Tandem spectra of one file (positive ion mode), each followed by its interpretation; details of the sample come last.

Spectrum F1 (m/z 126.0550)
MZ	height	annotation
53.039	4	C4H5+ (loss of C2H3NO2)
55.055	4	C4H7+ (loss of C2HNO2)
56.050	3	C3H6N+ (loss of C3H2O2)
68.050	3	C4H6N+ (loss of C2H2O2)
70.065	9	C4H8N+ (loss of C2O2)
80.050	24	C5H6N+ (loss of CH2O2)
81.033	8	C5H5O+ (loss of CH3NO)
84.044	24	C4H6NO+ (loss of C2H2O)
84.081	6
84.960	11
98.060	18	C5H8NO+ (loss of CO)
108.044	66	C6H6NO+ (loss of H2O)
109.028	6	C6H5O2+ (loss of NH3)
126.055	100	precursor
Assignment: Ion C6H8NO2+, likely [M+H]+ of C6H7NO2; structure open. Retention 155 s.
Candidates for C6H7NO2 [M+H]+, with the chance of each: 4-Aminocatechol, Nc1ccc(O)c(O)c1, p=13% | 3-aminobenzene-1,2-diol, Nc1cccc(O)c1O, p=3% | 4-aminobenzene-1,3-diol, Nc1ccc(O)cc1O, p=3% | other, p=81%

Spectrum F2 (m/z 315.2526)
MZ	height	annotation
55.054	14	C4H7+
69.070	44	C5H9+
79.055	7	C6H7+
81.070	23	C6H9+
93.070	27	C7H9+
95.086	11	C7H11+
97.101	16	C7H13+
107.086	8	C8H11+
111.117	7	C8H15+
121.101	40	C9H13+ (loss of C9H22O4)
139.112	53	C9H15O+ (loss of C9H20O3)
149.096	11	C10H13O+ (loss of C8H22O3)
203.128	100	C10H19O4+ (loss of C8H16)
259.190	37	C14H27O4+ (*OC(=O)CCCCCCCCC(=O)OCCCC)
Assignment: Dibutyl sebacate, C18H34O4, [M+H]+, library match (level 2). SMILES C(CCCCCCC(=O)OCCCC)CC(=O)OCCCC. Retention 156 s.

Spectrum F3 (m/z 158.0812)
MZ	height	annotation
67.054	60	C5H7+ (loss of C2H5NO3)
74.023	100	C2H4NO2+ (loss of C5H8O)
84.081	31	C5H10N+ (loss of C2H2O3)
95.049	57	C6H7O+ (loss of CH5NO2)
98.060	38	C5H8NO+ (loss of C2H4O2)
111.968	61
112.076	80	C6H10NO+ (loss of CH2O2)
113.060	92	C6H9O2+ (loss of CH3NO)
116.966	43
129.977	51
129.986	38
130.982	49
144.997	52
158.082	52	precursor
Assignment: Composition C7H12NO3+; not identified further. Likely class: Carboxylic acids and derivatives. Retention 154 s.

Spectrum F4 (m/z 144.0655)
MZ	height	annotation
56.050	8	C3H6N+ (loss of C3H4O3)
69.070	11	C5H9+ (loss of CHNO3)
70.065	14	C4H8N+ (loss of C2H2O3)
84.044	52	C4H6NO+ (loss of C2H4O2)
84.960	14
88.039	100	C3H6NO2+ (loss of C3H4O)
98.060	39	C5H8NO+ (loss of CH2O2)
98.096	32
102.055	5	C4H8NO2+ (loss of C2H2O)
116.070	6	C5H10NO2+ (loss of CO)
116.107	14
116.973	10
130.982	8
144.066	15	precursor
Assignment: Composition C6H10NO3+; not identified further. Retention 156 s.

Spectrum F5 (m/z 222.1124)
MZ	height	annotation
58.065	60	C3H8N+ (loss of C9H8O3)
59.073	8
76.090	5
91.069	6
107.049	18	C7H7O+ (loss of C5H9NO2)
118.041	25	C8H6O+•
119.049	66	C8H7O+ (loss of C4H9NO2)
135.035	5
135.044	43	C8H7O2+ (loss of C4H9NO)
137.079	6
163.039	11	C9H7O3+ (loss of C3H9N)
178.123	41	C11H16NO+ (loss of CO2)
212.988	7
222.112	100	precursor
Assignment: Composition C12H16NO3+; not identified further. Retention 154 s.

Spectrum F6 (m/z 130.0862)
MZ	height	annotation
56.050	8	C3H6N+ (loss of C3H6O2)
57.070	8	C4H9+ (loss of C2H3NO2)
60.045	8	C2H6NO+ (loss of C4H6O)
67.054	12	C5H7+ (loss of CH5NO2)
70.065	11	C4H8N+ (loss of C2H4O2)
74.024	79	C2H4NO2+ (loss of C4H8)
84.044	100	C4H6NO+ (loss of C2H6O)
84.081	51	C5H10N+ (loss of CH2O2)
85.028	8	C4H5O2+ (loss of C2H7N)
85.065	19	C5H9O+ (loss of CH3NO)
102.055	9	C4H8NO2+ (loss of C2H4)
102.091	12	C5H12NO+ (loss of CO)
112.076	7	C6H10NO+ (loss of H2O)
130.086	25	precursor
Assignment: Composition C6H12NO2+; not identified further. Retention 155 s.

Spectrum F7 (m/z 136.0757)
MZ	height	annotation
55.935	7
59.952	3
72.937	11
89.964	34
90.948	11
94.040	5
105.070	14
107.974	9
108.045	5	C6H6NO+ (loss of C2H4)
108.958	4
118.065	98	C8H8N+ (loss of H2O)
119.035	9
119.049	14	C8H7O+ (loss of NH3)
136.076	100	precursor
Assignment: Composition C8H10NO+; not identified further. Retention 154 s.

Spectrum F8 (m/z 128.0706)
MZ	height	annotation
55.055	21	C4H7+ (loss of C2H3NO2)
57.045	17
68.050	5	C4H6N+ (loss of C2H4O2)
70.065	9	C4H8N+ (loss of C2H2O2)
72.081	9	C4H10N+ (loss of C2O2)
72.937	4
82.065	100	C5H8N+ (loss of CH2O2)
83.049	25	C5H7O+ (loss of CH3NO)
86.060	27	C4H8NO+ (loss of C2H2O)
100.039	6	C4H6NO2+ (loss of C2H4)
100.076	41	C5H10NO+ (loss of CO)
110.060	12	C6H8NO+ (loss of H2O)
111.044	8	C6H7O2+ (loss of NH3)
128.071	51	precursor
Assignment: Composition C6H10NO2+; not identified further. Retention 156 s.

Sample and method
Mass spectrometer: Q Exactive
Sample metadata: run type: blank
Study: BAAT knockout mouse metabolome
